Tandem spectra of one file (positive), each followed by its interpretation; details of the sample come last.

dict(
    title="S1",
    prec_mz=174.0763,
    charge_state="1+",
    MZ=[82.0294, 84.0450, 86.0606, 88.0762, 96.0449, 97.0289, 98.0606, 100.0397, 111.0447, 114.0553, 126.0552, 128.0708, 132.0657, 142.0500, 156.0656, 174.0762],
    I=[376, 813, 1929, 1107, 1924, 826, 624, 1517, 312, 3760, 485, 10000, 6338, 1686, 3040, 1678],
    annotation=["", "C4H6NO+", "C4H8NO+", "C4H10NO+", "C5H6NO+", "C5H5O2+", "C5H8NO+", "C4H6NO2+", "", "C5H8NO2+", "C6H8NO2+", "C6H10NO2+", "C5H10NO3+", "C6H8NO3+", "C7H10NO3+", "C7H12NO4+ precursor"]
)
Ion C7H12NO4+, likely [M+H]+ of C7H11NO4; structure open. Confidence 0.99. Elutes at 0.9 min.

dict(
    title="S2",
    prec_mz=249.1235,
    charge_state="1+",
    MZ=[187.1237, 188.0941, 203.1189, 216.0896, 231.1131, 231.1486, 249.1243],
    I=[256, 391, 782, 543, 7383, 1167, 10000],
    annotation=["", "", "C12H15N2O+", "", "C13H15N2O2+", "", "C13H17N2O3+ precursor"]
)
Ion C13H17N2O3+, likely [M+H]+ of C13H16N2O3; structure open. Confidence 0.89. Elutes at 0.7 min.
Chance of each structure for C13H16N2O3 [M+H]+: Cc1c(N)c(O)c2c(C)c3n(c2c1O)CCC3O 0.05 | Cc1c(CO)c2c(n1C)C(=O)C=C(N(C)C)C2=O 0.05 | CC1=C(N2CC2)C(=O)C(CCO)=C(N2CC2)C1=O 0.03 | not listed 0.87

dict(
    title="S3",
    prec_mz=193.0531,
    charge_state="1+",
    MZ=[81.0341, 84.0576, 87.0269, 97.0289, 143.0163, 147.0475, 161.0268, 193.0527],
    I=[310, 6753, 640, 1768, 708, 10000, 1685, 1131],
    annotation=["", "", "C4H7S+", "C5H5O2+", "C6H7O2S+", "C6H11O2S+", "C6H9O3S+", "C7H13O4S+ precursor"]
)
Ion C7H13O4S+, likely [M+H]+ of C7H12O4S; structure open. Confidence 0.94. Elutes at 1.0 min.

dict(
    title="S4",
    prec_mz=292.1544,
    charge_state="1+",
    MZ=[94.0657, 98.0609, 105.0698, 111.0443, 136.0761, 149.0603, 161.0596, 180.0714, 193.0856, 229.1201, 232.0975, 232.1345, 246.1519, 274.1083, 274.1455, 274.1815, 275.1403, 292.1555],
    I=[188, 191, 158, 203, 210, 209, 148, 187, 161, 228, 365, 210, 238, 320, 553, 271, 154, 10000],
    annotation=["C6H8N+", "C5H8NO+", "C8H9+", "C6H7O2+", "C8H10NO+", "C9H9O2+", "C10H9O2+", "", "", "", "C13H14NO3+", "C14H18NO2+", "", "", "C16H20NO3+", "", "", "C16H22NO4+ precursor"]
)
Composition C16H22NO4+; not identified further. Confidence 0.98. Elutes at 0.7 min.
Chance of each structure for C16H21NO4 [M+H]+: 4-cyano-4-(3,4-dimethoxyphenyl)-5-methylhexanoic acid, COc1ccc(C(C#N)(CCC(=O)O)C(C)C)cc1OC 0.35 | O=C1OC2CC1C1C(=O)C=CN3CCCC2C13CCCO (in silico) 0.03 | not listed 0.62

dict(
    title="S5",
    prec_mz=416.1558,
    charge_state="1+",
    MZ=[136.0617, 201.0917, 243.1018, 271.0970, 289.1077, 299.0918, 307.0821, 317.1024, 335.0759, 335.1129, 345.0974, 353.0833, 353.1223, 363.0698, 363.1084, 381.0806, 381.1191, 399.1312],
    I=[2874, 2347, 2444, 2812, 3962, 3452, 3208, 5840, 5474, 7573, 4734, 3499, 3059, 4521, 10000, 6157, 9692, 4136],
    annotation=["", "C13H13O2+", "C15H15O3+", "C16H15O4+", "C16H17O5+", "C17H15O5+", "C15H15O7+", "C17H17O6+", "", "C17H19O7+", "C18H17O7+", "", "", "", "C18H19O8+", "", "C18H21O9+", "C18H23O10+"]
)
Composition C18H26NO10+; not identified further. Confidence 1.00. Elutes at 0.7 min.

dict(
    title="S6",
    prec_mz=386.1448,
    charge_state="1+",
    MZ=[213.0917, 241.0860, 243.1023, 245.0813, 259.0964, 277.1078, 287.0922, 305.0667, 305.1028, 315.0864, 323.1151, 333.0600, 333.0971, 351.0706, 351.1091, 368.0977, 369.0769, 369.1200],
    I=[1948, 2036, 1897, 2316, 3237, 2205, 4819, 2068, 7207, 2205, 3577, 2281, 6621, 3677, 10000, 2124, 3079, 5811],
    annotation=["C14H13O2+", "C15H13O3+", "C15H15O3+", "C14H13O4+", "", "C15H17O5+", "C16H15O5+", "C15H13O7+", "C16H17O6+", "", "", "", "C17H17O7+", "", "C17H19O8+", "", "", "C17H21O9+"]
)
Ion C17H24NO9+, likely [M+NH4]+ of C17H20O9; structure open. Confidence 0.93. Elutes at 0.7 min.

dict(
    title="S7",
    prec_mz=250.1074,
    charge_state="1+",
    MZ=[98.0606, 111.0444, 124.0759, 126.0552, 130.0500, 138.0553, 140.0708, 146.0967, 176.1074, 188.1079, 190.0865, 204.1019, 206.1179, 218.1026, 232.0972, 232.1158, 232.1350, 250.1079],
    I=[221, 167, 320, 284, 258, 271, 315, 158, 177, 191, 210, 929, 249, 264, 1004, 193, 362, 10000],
    annotation=["C5H8NO+", "C6H7O2+", "C7H10NO+", "C6H8NO2+", "C5H8NO3+", "C7H8NO2+", "C7H10NO2+", "C10H12N+", "C11H14NO+", "C12H14NO+", "C11H12NO2+", "C12H14NO2+", "C12H16NO2+", "", "C13H14NO3+", "", "", "C13H16NO4+ precursor"]
)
Composition C13H16NO4+; not identified further. Confidence 0.99. Elutes at 1.0 min.

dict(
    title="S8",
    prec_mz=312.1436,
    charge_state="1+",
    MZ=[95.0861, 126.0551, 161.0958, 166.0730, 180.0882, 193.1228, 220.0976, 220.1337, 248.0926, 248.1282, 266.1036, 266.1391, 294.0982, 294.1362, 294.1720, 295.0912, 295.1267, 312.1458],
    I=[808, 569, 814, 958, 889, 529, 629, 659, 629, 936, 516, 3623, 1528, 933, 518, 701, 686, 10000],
    annotation=["C7H11+", "C6H8NO2+", "C11H13O+", "", "C6H14NO5+", "C12H17O2+", "C12H14NO3+", "C13H18NO2+", "C13H14NO4+", "C14H18NO3+", "C13H16NO5+", "C14H20NO4+", "", "", "", "", "", "C15H22NO6+ precursor"]
)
Ion C15H22NO6+, likely [M+H]+ of C15H21NO6; structure open. Confidence 0.94. Elutes at 1.0 min.
Chance of each structure for C15H21NO6 [M+H]+: Domoic acid, CC(=CC=CC(C)C(=O)O)C1CNC(C(=O)O)C1CC(=O)O 0.11 | not listed 0.89

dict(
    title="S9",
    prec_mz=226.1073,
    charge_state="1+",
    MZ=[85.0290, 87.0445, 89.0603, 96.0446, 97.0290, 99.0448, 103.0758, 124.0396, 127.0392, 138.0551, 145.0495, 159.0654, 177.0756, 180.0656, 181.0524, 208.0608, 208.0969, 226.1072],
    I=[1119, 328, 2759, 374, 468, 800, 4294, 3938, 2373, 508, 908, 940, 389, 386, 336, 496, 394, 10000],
    annotation=["C4H5O2+", "C4H7O2+", "C4H9O2+", "C5H6NO+", "C5H5O2+", "C5H7O2+", "C5H11O2+", "C6H6NO2+", "C6H7O3+", "C7H8NO2+", "C6H9O4+", "C7H11O4+", "", "C9H10NO3+", "", "", "C11H14NO3+", "C11H16NO4+ precursor"]
)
Formula C11H15NO4 ([M+H]+), rings plus double bonds: 5. No structure assigned. Elutes at 1.0 min.

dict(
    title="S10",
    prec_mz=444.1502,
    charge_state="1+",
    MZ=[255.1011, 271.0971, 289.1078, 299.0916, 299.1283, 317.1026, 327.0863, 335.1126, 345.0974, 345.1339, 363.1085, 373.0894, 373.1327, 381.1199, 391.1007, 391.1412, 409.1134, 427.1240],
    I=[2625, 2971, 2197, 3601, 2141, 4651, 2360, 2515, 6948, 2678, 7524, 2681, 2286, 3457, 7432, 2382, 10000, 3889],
    annotation=["", "C16H15O4+", "C16H17O5+", "C17H15O5+", "C18H19O4+", "C17H17O6+", "", "", "C18H17O7+", "", "C18H19O8+", "", "", "C18H21O9+", "", "", "C19H21O10+", "C19H23O11+"]
)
Ion C19H26NO11+, likely [M+NH4]+ of C19H22O11; structure open. Confidence 0.98. Elutes at 0.7 min.

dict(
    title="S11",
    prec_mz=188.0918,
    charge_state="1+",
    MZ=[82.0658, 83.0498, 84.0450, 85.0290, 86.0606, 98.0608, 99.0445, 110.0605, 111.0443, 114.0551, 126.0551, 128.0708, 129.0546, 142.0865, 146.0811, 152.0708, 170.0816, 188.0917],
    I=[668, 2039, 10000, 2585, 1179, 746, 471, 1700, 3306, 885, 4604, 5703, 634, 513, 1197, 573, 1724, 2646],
    annotation=["C5H8N+", "C5H7O+", "C4H6NO+", "C4H5O2+", "C4H8NO+", "C5H8NO+", "C5H7O2+", "C6H8NO+", "C6H7O2+", "C5H8NO2+", "C6H8NO2+", "C6H10NO2+", "C6H9O3+", "C7H12NO2+", "C6H12NO3+", "C8H10NO2+", "C8H12NO3+", "C8H14NO4+ precursor"]
)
Composition C8H14NO4+; not identified further. Class: Organooxygen compounds. Confidence 1.00. Elutes at 0.9 min.

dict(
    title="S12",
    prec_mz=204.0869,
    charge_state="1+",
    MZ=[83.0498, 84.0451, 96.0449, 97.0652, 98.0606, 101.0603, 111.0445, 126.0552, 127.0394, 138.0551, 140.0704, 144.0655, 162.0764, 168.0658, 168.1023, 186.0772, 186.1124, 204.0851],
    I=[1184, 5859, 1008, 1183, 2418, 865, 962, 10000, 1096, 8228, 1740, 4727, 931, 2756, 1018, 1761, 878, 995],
    annotation=["C5H7O+", "C4H6NO+", "C5H6NO+", "C6H9O+", "C5H8NO+", "C5H9O2+", "C6H7O2+", "C6H8NO2+", "C6H7O3+", "C7H8NO2+", "C7H10NO2+", "C6H10NO3+", "C6H12NO4+", "C8H10NO3+", "", "C8H12NO4+", "", "C8H14NO5+ precursor"]
)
Composition C8H14NO5+; not identified further. Confidence 1.00. Elutes at 0.9 min.

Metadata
Source given for the study: environmental samples
MS platform: Q Exactive
Preparation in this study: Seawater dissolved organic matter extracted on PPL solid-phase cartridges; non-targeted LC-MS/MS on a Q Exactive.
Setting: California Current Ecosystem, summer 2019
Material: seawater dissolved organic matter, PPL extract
Extract: PPL solid-phase extraction
Data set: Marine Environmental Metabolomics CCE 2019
